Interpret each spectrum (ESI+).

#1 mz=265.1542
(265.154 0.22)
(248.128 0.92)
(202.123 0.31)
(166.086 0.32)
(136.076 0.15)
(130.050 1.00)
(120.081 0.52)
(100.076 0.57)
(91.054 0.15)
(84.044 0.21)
Composition C14H21N2O3+; not identified further. Class: Carboxylic acids and derivatives. RT = 1.6 min.
Peaks:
84.044: C4H6NO+
91.054: C7H7+
100.076: C5H10NO+
120.081: C8H10N+
130.050: C5H8NO3+
136.076: C8H10NO+
166.086: C9H12NO2+
202.123: C13H16NO+
248.128: C14H18NO3+
265.154: C14H21N2O3+ precursor

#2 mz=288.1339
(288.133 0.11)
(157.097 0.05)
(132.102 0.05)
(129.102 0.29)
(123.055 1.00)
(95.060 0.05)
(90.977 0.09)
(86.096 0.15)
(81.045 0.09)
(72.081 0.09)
Composition C15H18N3O3+; not identified further. Class: Carboxylic acids and derivatives. RT = 1.7 min.
Peaks:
72.081: C4H10N+
81.045: C4H5N2+
86.096: C5H12N+
95.060: C5H7N2+
123.055: C6H7N2O+
129.102: C6H13N2O+
157.097: C7H13N2O2+
288.133: C15H18N3O3+ precursor

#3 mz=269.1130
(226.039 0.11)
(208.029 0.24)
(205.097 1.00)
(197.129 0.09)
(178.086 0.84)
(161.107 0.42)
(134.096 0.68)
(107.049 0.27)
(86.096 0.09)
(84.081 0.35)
Ion C12H17N2O5+, likely [M+H]+ of C12H16N2O5; structure open. Class: Carboxylic acids and derivatives. RT = 1.7 min.
Peaks:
84.081: C5H10N+
86.096: C5H12N+
107.049: C7H7O+
134.096: C9H12N+
161.107: C10H13N2+
178.086: C10H12NO2+
197.129: C10H17N2O2+
205.097: C11H13N2O2+
Structure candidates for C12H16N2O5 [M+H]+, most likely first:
0.12 NC(Cc1ccc(C(O)C(N)C(=O)O)cc1)C(=O)O
0.10 NC(CCCCn1c(C=O)ccc1C(=O)O)C(=O)O (in silico)
0.78 not listed

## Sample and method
Organism: Homo sapiens
Acquired on: Q Exactive
Preparation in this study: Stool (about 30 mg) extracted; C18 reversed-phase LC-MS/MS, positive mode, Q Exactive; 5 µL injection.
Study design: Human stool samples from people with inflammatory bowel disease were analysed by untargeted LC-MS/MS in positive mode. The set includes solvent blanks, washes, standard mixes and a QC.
Sample metadata: method: C18 reversed-phase, positive mode, Q Exactive; clinical group: inflammatory bowel disease; material: feces
Dataset: SEED - Hyperbaric
Accession: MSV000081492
